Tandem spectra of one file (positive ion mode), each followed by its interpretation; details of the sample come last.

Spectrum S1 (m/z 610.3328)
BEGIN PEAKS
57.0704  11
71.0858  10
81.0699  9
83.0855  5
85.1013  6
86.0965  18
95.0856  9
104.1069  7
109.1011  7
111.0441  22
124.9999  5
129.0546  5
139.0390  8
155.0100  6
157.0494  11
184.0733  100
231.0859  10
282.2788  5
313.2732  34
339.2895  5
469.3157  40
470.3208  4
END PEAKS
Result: The ion is C28H53NO11P+. Class: Glycerophospholipids. Observed at 382 s.
Peaks:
  57.0704 C4H9+
  71.0858 C5H11+
  81.0699 C6H9+
  83.0855 C6H11+
  85.1013 C6H13+
  86.0965 C5H12N+
  95.0856 C7H11+
  104.1069 C5H14NO+
  109.1011 C8H13+
  111.0441 C6H7O2+
  124.9999 C2H6O4P+
  129.0546 C6H9O3+
  139.0390 C7H7O3+
  155.0100 C3H8O5P+
  157.0494 C7H9O4+
  184.0733 C5H15NO4P+
  231.0859 C10H15O6+
  282.2788 C18H36NO+
  313.2732 C19H37O3+
  339.2895 C21H39O3+
  469.3157 C26H45O7+

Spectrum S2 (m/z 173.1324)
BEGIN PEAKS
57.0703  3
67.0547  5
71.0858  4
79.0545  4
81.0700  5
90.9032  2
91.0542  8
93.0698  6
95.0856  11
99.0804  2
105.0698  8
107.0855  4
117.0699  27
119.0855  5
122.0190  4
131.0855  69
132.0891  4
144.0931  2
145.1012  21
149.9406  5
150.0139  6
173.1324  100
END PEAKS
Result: The ion is C13H17+. Observed at 381 s.
Peaks:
  67.0547 C5H7+
  71.0858 C5H11+
  79.0545 C6H7+ loss of C7H10
  81.0700 C6H9+ loss of C7H8
  91.0542 C7H7+ loss of C6H10
  93.0698 C7H9+ loss of C6H8
  95.0856 C7H11+ loss of C6H6
  105.0698 C8H9+ loss of C5H8
  107.0855 C8H11+ loss of C5H6
  117.0699 C9H9+ loss of C4H8
  119.0855 C9H11+ loss of C4H6
  131.0855 C10H11+ loss of C3H6
  145.1012 C11H13+ loss of C2H4
  173.1324 precursor

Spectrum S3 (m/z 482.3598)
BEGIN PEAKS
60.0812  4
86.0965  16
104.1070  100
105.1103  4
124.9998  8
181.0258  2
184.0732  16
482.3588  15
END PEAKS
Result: C24H52NO6P, seen as [M+H]+: LPC O-16:0. The spectrum gives chain length, not branching or attachment site. Compound class: ether lysophosphatidylcholine. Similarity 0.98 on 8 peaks. Observed at 383 s.
Peaks:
  60.0812 C3H10N+
  86.0965 C5H12N+
  104.1070 C5H14NO+
  124.9998 C2H6O4P+
  184.0732 C5H15NO4P+
  482.3588 precursor

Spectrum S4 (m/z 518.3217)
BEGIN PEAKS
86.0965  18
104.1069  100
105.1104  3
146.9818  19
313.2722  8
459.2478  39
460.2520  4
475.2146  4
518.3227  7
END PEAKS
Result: [M+Na]+ of LPC 16:0, C24H50NO7P; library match, given at the level the spectrum supports. (lysophosphatidylcholine). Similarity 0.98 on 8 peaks. Observed at 379 s.
Peaks:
  86.0965 C5H12N+
  104.1069 C5H14NO+
  146.9818 C2H5NaO4P+
  459.2478 C21H41NaO7P+ loss of C3H9N
  518.3227 precursor

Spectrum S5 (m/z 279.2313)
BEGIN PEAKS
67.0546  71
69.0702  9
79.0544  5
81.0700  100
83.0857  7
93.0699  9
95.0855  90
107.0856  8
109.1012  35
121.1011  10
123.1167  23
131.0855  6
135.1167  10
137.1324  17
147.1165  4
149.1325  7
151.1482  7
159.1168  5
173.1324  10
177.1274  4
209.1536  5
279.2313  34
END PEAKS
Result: The ion is C18H31O2+. Class: Fatty Acyls. Observed at 382 s.
Peaks:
  67.0546 C5H7+
  69.0702 C5H9+
  79.0544 C6H7+
  81.0700 C6H9+
  83.0857 C6H11+
  93.0699 C7H9+
  95.0855 C7H11+
  107.0856 C8H11+
  109.1012 C8H13+
  121.1011 C9H13+
  123.1167 C9H15+
  131.0855 C10H11+
  135.1167 C10H15+
  137.1324 C10H17+
  147.1165 C11H15+
  149.1325 C11H17+
  151.1482 C11H19+
  177.1274 C12H17O+
  209.1536 C13H21O2+ loss of C5H10
  279.2313 precursor

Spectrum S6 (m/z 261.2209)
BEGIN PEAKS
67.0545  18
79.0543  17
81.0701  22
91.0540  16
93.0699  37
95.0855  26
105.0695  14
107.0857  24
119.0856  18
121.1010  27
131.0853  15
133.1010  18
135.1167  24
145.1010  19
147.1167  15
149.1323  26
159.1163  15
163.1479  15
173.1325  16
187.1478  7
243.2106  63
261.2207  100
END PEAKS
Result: The ion is C18H29O+. Class: Fatty Acyls. Observed at 382 s.
Peaks:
  67.0545 C5H7+
  79.0543 C6H7+
  81.0701 C6H9+
  91.0540 C7H7+
  93.0699 C7H9+
  95.0855 C7H11+
  105.0695 C8H9+
  107.0857 C8H11+
  119.0856 C9H11+
  121.1010 C9H13+
  131.0853 C10H11+
  133.1010 C10H13+
  135.1167 C10H15+
  145.1010 C11H13+
  147.1167 C11H15+
  149.1323 C11H17+
  159.1163 C12H15+
  163.1479 C12H19+ loss of C6H10O
  173.1325 C13H17+ loss of C5H12O
  187.1478 C14H19+ loss of C4H10O
  243.2106 C18H27+ loss of H2O
  261.2207 precursor

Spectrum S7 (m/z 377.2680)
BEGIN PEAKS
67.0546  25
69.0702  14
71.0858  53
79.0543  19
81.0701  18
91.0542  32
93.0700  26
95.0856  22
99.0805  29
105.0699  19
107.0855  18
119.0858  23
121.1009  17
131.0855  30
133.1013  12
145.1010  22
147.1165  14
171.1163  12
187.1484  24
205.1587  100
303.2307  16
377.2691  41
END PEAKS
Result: The ion is C23H37O4+. Observed at 382 s.
Peaks:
  67.0546 C5H7+
  69.0702 C5H9+
  71.0858 C5H11+
  79.0543 C6H7+
  81.0701 C6H9+
  91.0542 C7H7+
  93.0700 C7H9+
  95.0856 C7H11+
  99.0805 C6H11O+
  105.0699 C8H9+
  107.0855 C8H11+
  119.0858 C9H11+
  121.1009 C9H13+
  131.0855 C10H11+
  133.1013 C10H13+
  145.1010 C11H13+
  147.1165 C11H15+
  171.1163 C13H15+
  187.1484 C14H19+
  205.1587 C14H21O+
  303.2307 C20H31O2+ loss of C3H6O2
  377.2691 precursor

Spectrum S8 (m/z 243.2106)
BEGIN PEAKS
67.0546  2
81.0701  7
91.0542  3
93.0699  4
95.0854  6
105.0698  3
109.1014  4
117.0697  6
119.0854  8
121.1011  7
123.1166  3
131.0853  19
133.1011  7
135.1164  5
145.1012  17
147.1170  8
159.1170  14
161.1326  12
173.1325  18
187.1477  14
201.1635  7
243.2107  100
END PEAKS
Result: The ion is C18H27+. Observed at 381 s.
Peaks:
  67.0546 C5H7+
  81.0701 C6H9+
  91.0542 C7H7+
  93.0699 C7H9+
  95.0854 C7H11+
  105.0698 C8H9+
  109.1014 C8H13+
  117.0697 C9H9+
  119.0854 C9H11+
  121.1011 C9H13+
  123.1166 C9H15+
  131.0853 C10H11+
  133.1011 C10H13+
  135.1164 C10H15+
  145.1012 C11H13+ loss of C7H14
  147.1170 C11H15+ loss of C7H12
  159.1170 C12H15+ loss of C6H12
  161.1326 C12H17+ loss of C6H10
  173.1325 C13H17+ loss of C5H10
  187.1477 C14H19+ loss of C4H8
  201.1635 C15H21+ loss of C3H6
  243.2107 precursor

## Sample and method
Species: Mus musculus
Mass spectrometer: Q Exactive
Preparation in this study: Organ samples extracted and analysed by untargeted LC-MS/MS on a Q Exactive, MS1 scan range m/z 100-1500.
Run details: sex: female; material: heart
Title: ABX 3D Mouse Plates 22-28
